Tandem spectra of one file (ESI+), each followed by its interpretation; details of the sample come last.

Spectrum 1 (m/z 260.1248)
strong (>30%): 146.093 [C5H12N3O2+] 200.103 [C8H14N3O3+ loss of C2H4O2] 260.126 [C10H18N3O5+ precursor]
medium (5-30%): 86.060 [C4H8NO+] 87.045 [C4H7O2+] 111.056 [C5H7N2O+] 114.065 [C4H8N3O+] 128.082 [C5H10N3O+] 137.072 [C7H9N2O+] 147.094 165.067 [C8H9N2O2+ loss of C2H9NO3] 166.099 [C8H12N3O+ loss of C2H6O4] 180.078 [C8H10N3O2+ loss of C2H8O3] 182.093 [C8H12N3O2+ loss of C2H6O3] 194.094 [C9H12N3O2+ loss of CH6O3] 199.096 242.114 [C10H16N3O4+ loss of H2O] 244.118
Assignment: Ion formula C10H18N3O5+; adduct and structure open. Confidence 0.98. RT = 22 s

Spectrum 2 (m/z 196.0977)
strong (>30%): 94.065 [C6H8N+] 96.045 [C5H6NO+] 148.077 [C9H10NO+ loss of CH4O2]
medium (5-30%): 83.049 [C5H7O+] 101.061 [C5H9O2+ loss of C5H5NO] 105.046 110.059 [C6H8NO+ loss of C4H6O2] 126.057 [C6H8NO2+ loss of C4H6O] 133.078 135.092 136.077 [C8H10NO+ loss of C2H4O2] 149.107 152.073 [C8H10NO2+ loss of C2H4O] 177.105 178.088 [C10H12NO2+ loss of H2O] 194.081 194.118 196.098 [C10H14NO3+ precursor]
Assignment: C10H14NO3+; most likely C10H13NO3 as [M+H]+. No structure assigned. Confidence 0.82. RT = 25 s

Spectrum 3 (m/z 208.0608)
strong (>30%): 162.055 [C9H8NO2+ loss of CH2O2]
medium (5-30%): 116.050 [C8H6N+ loss of C2H4O4] 134.060 [C8H8NO+ loss of C2H2O3] 144.045 [C9H6NO+ loss of CH2O2 + H2O] 148.040 [C8H6NO2+ loss of C2H4O2] 163.059
Assignment: Ion formula C10H10NO4+; adduct and structure open. Class: Indoles and derivatives. Confidence 1.00. RT = 87 s

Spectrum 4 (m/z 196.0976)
strong (>30%): 96.045 [C5H6NO+]
medium (5-30%): 94.065 [C6H8N+] 110.096 [C7H12N+ loss of C3H2O3] 133.077 134.060 [C8H8NO+ loss of C2H6O2] 136.079 148.076 [C9H10NO+ loss of CH4O2] 152.081 177.103 194.117 194.166 196.098 [C10H14NO3+ precursor]
weak (<5%): 83.050 [C5H7O+] 101.060 [C5H9O2+ loss of C5H5NO] 149.108 150.092 [C9H12NO+ loss of CH2O2] 178.089 [C10H12NO2+ loss of H2O] 194.082
Assignment: Ion formula C10H14NO3+; adduct and structure open. Confidence 1.00. RT = 24 s

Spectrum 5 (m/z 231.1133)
strong (>30%): 143.073 158.097 [C11H12N+ loss of C2H3NO2]
medium (5-30%): 95.048 118.065 [C8H8N+] 130.065 [C9H8N+ indolylmethyl (quinolinium)] 144.079 146.060 [C9H8NO+ loss of C4H7NO] 154.067 [C11H8N+ loss of C2H7NO2] 156.078 157.088 159.098 168.081 [C12H10N+ loss of CH5NO2] 169.088 188.069
weak (<5%): 167.072 214.084
Assignment: [M+H]+, C13H14N2O2, CC1NC(C(=O)O)Cc2c1[nH]c1ccccc21, Tetrahydroharman-3-carboxylic acid [level 2]. Belongs to Alkaloids and derivatives > Harmala alkaloids. RT = 139 s

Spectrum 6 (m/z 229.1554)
strong (>30%): 114.091 [C6H12NO+]
medium (5-30%): 86.096 [C5H12N+] 105.035 [C7H5O+] 116.070 [C5H10NO2+] 149.058 229.154 [C11H21N2O3+ precursor]
weak (<5%): 70.066 [C4H8N+] 184.133 [C10H18NO2+ loss of CH3NO]
Assignment: C11H21N2O3+; most likely C11H20N2O3 as [M+H]+. No structure assigned. Class: Carboxylic acids and derivatives. Confidence 0.93. RT = 63 s

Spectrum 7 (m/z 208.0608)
strong (>30%): 162.055 [C9H8NO2+ loss of CH2O2]
medium (5-30%): 116.050 [C8H6N+ loss of C2H4O4] 134.061 [C8H8NO+ loss of C2H2O3] 144.045 [C9H6NO+ loss of CH2O2 + H2O] 163.059
Assignment: Ion formula C10H10NO4+; adduct and structure open. Class: Indoles and derivatives. Confidence 1.00. RT = 83 s

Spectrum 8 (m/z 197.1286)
strong (>30%): 151.124 [C9H15N2+ loss of CH2O2] 179.119 [C10H15N2O+ loss of H2O]
medium (5-30%): 81.045 [C4H5N2+] 82.053 95.060 [C5H7N2+] 96.068 97.077 [C5H9N2+] 109.075 [C6H9N2+ loss of C4H8O2] 121.075 [C7H9N2+ loss of C3H8O2] 122.085 135.091 [C8H11N2+ loss of C2H6O2] 136.077 [C8H10NO+ loss of C2H7NO] 137.109 [C8H13N2+ loss of C2H4O2] 152.126 180.124 195.113 197.131 [C10H17N2O2+ precursor]
weak (<5%): 151.086 [C8H11N2O+ loss of C2H6O]
Assignment: Ion formula C10H17N2O2+; adduct and structure open. Confidence 1.00. RT = 46 s

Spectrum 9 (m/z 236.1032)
strong (>30%): 137.107 [C8H13N2+ loss of C3HNO3] 150.067 [C7H8N3O+ loss of C4H6O2] 218.094 [C11H12N3O2+ loss of H2O]
medium (5-30%): 107.051 [C7H7O+] 108.045 [C6H6NO+] 120.082 [C8H10N+] 121.066 [C8H9O+] 146.061 [C9H8NO+ loss of C2H6N2O2] 149.060 [C9H9O2+ loss of C2H5N3O] 151.070 162.067 [C8H8N3O+ loss of C3H6O2] 176.047 [C8H6N3O2+ loss of C3H8O] 190.097 [C10H12N3O+ loss of CH2O2] 192.105 193.136 200.083 [C11H10N3O+ loss of 2 H2O] 219.096 236.103 [C11H14N3O3+ precursor]
Assignment: C11H14N3O3+; most likely C11H13N3O3 as [M+H]+. No structure assigned. Class: Carboxylic acids and derivatives. Confidence 0.97. RT = 52 s.
Structure candidates for C11H13N3O3 [M+H]+, most likely first: O=C(O)CCCNc1nc2ccc(O)cc2[nH]1 (in silico): 18%; something else: 82%

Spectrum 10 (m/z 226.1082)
strong (>30%): 126.055 [C6H8NO2+] 226.108 [C11H16NO4+ precursor]
medium (5-30%): 105.035 [C7H5O+] 107.061 124.075 [C7H10NO+] 127.039 [C6H7O3+ loss of C5H9NO] 149.060 [C9H9O2+ loss of C2H7NO2] 160.112 163.124 164.072 [C9H10NO2+ loss of C2H6O2] 166.123 182.118 [C10H16NO2+ loss of CO2] 184.135 208.096 [C11H14NO3+ loss of H2O]
weak (<5%): 119.085 [C9H11+] 190.089 207.112 209.131
Assignment: C11H16NO4+; most likely C11H15NO4 as [M+H]+. No structure assigned. Confidence 0.75. RT = 45 s

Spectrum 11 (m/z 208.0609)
strong (>30%): 162.055 [C9H8NO2+ loss of CH2O2]
medium (5-30%): 96.045 105.034 116.050 134.060 [C8H8NO+ loss of C2H2O3] 144.045 [C9H6NO+ loss of CH2O2 + H2O] 148.040 [C8H6NO2+ loss of C2H4O2] 163.058
Assignment: Level 3: related to the [M+H]+ ion of 2-oxo-1,2,3,4-tetrahydroquinoline-4-carboxylic acid, O=C1CC(C(=O)O)c2ccccc2N1, with +O (+15.9949 Da). That gives C10H9NO4 ([M+H]+). Reads as an extra oxygen (hydroxylated or oxidized form). The scaffold is a hypothesis. RT = 81 s

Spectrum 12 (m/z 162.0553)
strong (>30%): 89.039 [C7H5+ loss of C2H3NO2] 116.049 [C8H6N+ loss of CH2O2] 134.061 [C8H8NO+ loss of CO] 144.045 [C9H6NO+ loss of H2O] 162.055 [C9H8NO2+ precursor]
medium (5-30%): 91.054 [C7H7+ loss of C2HNO2] 105.041 106.064 107.049 [C7H7O+ loss of C2HNO] 117.057 133.052 145.048
weak (<5%): 143.036
Assignment: Ion formula C9H8NO2+; adduct and structure open. Class: Quinolines and derivatives. May be an in-source fragment. Confidence 1.00. RT = 89 s

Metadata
Organism or sample type: Homo sapiens
Mass spectrometer: impact
Extract: methanol-water (1:1)
Method: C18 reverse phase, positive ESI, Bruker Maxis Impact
Material: feces
Clinical group: healthy
Study: SEED Grants - - Fecal
Keywords: GNPS, SEED Grants, Metabolomics, Fecal
